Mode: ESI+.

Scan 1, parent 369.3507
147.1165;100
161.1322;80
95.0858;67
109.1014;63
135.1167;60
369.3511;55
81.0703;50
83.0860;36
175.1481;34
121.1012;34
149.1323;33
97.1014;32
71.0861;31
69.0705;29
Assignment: The ion is C27H45+. Class: Steroids and steroid derivatives. Estimated probability 1.00. Elutes at 1413 s.
Peak formulas, by exact mass: m/z 369.3511 C27H45+ precursor; m/z 175.1481 C13H19+; m/z 161.1322 C12H17+; m/z 149.1323 C11H17+; m/z 147.1165 C11H15+; m/z 135.1167 C10H15+; m/z 121.1012 C9H13+; m/z 109.1014 C8H13+; m/z 97.1014 C7H13+; m/z 95.0858 C7H11+; m/z 83.0860 C6H11+; m/z 81.0703 C6H9+; m/z 71.0861 C5H11+; m/z 69.0705 C5H9+
Chance of each structure: Cholestan-3-One, CC(C)CCCC(C)C1CCC2C3CCC4CC(=O)CCC4(C)C3CCC12C as [M+H-H2O]+: 0.18; 5-beta-cholestan-3-beta,6-beta-diol, CC(C)CCCC(C)C1CCC2C3CC(O)C4CC(O)CCC4(C)C3CCC12C as [M+H-2H2O]+: 0.07; 5beta-cholestane-3alpha,7alpha-diol, CC(C)CCCC(C)C1CCC2C3C(O)CC4CC(O)CCC4(C)C3CCC12C as [M+H-2H2O]+: 0.06; 5alpha-Hydroxycholesterol, CC(C)CCCC(C)C1CCC2C3CCC4(O)CC(O)CCC4(C)C3CCC12C as [M+H-2H2O]+: 0.06; CC(C)CCCC(C)C1CCC2C3CCC4CC(O)CC(O)C4(C)C3CCC12C as [M+H-2H2O]+: 0.05; other: 0.58

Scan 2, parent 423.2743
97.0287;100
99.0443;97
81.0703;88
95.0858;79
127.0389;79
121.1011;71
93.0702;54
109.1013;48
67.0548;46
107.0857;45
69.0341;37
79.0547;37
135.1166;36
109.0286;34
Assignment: The ion is C24H39O6+. Estimated probability 0.98. Elutes at 1414 s.
Peak formulas, by exact mass: m/z 135.1166 C10H15+; m/z 127.0389 C6H7O3+; m/z 121.1011 C9H13+; m/z 109.1013 C8H13+; m/z 109.0286 C6H5O2+; m/z 107.0857 C8H11+; m/z 99.0443 C5H7O2+; m/z 97.0287 C5H5O2+; m/z 95.0858 C7H11+; m/z 93.0702 C7H9+; m/z 81.0703 C6H9+; m/z 79.0547 C6H7+; m/z 69.0341 C4H5O+; m/z 67.0548 C5H7+

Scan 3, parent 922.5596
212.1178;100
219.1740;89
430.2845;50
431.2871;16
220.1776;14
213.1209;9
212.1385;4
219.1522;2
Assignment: No confident match or formula. Elutes at 1414 s.

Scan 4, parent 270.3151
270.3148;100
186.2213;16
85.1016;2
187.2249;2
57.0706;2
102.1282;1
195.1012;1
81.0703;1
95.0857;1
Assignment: The ion is C18H40N+. Estimated probability 1.00. Elutes at 1416 s.
Peak formulas, by exact mass: m/z 270.3148 C18H40N+ precursor; m/z 186.2213 C12H28N+ (C6H12 lost); m/z 102.1282 C6H16N+; m/z 85.1016 C6H13+; m/z 57.0706 C4H9+

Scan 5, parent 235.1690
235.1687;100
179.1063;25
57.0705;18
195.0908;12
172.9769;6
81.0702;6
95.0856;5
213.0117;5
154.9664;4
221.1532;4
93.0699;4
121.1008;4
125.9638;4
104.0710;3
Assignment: The ion is C15H23O2+. Estimated probability 1.00. Elutes at 1419 s.
Peak formulas, by exact mass: m/z 235.1687 C15H23O2+ precursor; m/z 221.1532 C14H21O2+ (CH2 lost); m/z 179.1063 C11H15O2+ (C4H8 lost); m/z 121.1008 C9H13+; m/z 95.0856 C7H11+; m/z 93.0699 C7H9+; m/z 81.0702 C6H9+; m/z 57.0705 C4H9+
Chance of each structure for C15H22O2 [M+H]+: 3,5-Ditert-butyl-4-hydroxybenzaldehyde, CC(C)(C)c1cc(C=O)cc(C(C)(C)C)c1O: 0.07; Sclerosporin, CC1=CC2C(CC1)C(C(=O)O)=CCC2C(C)C: 0.03; other: 0.90

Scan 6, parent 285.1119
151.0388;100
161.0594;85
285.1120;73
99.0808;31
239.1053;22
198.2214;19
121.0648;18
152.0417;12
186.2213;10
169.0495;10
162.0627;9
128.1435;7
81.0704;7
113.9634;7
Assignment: Likely formula C17H16O4 ([M+H]+, ion C17H17O4+). Estimated probability 0.97. Elutes at 1420 s.
Peak formulas, by exact mass: m/z 285.1120 C17H17O4+ precursor; m/z 169.0495 C8H9O4+; m/z 161.0594 C10H9O2+; m/z 151.0388 C8H7O3+; m/z 121.0648 C8H9O+; m/z 99.0808 C6H11O+; m/z 81.0704 C6H9+
Chance of each structure for C17H16O4 [M+H]+: Isoliquiritigenin 4,4'-dimethyl ether, COc1ccc(C=CC(=O)c2ccc(OC)cc2O)cc1: 0.06; COc1ccc(C2CC(=O)c3ccc(OC)cc3O2)cc1: 0.04; other: 0.90

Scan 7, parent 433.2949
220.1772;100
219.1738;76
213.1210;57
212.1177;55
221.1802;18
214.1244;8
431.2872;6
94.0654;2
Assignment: Unassigned. Elutes at 1423 s.

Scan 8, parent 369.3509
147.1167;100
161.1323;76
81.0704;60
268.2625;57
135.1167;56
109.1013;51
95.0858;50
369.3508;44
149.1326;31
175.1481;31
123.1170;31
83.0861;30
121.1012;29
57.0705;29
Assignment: The ion is C27H45+. Estimated probability 1.00. Elutes at 1424 s.
Peak formulas, by exact mass: m/z 369.3508 C27H45+ precursor; m/z 175.1481 C13H19+; m/z 161.1323 C12H17+; m/z 149.1326 C11H17+; m/z 147.1167 C11H15+; m/z 135.1167 C10H15+; m/z 123.1170 C9H15+; m/z 121.1012 C9H13+; m/z 109.1013 C8H13+; m/z 95.0858 C7H11+; m/z 83.0861 C6H11+; m/z 81.0704 C6H9+; m/z 57.0705 C4H9+

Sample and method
Organism or sample type: Nelumbo nucifera
MS platform: Q Exactive
Study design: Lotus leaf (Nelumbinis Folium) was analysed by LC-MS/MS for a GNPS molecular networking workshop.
Method: Q Exactive
Material: leaf
Study: Workshop molecular network
Accession: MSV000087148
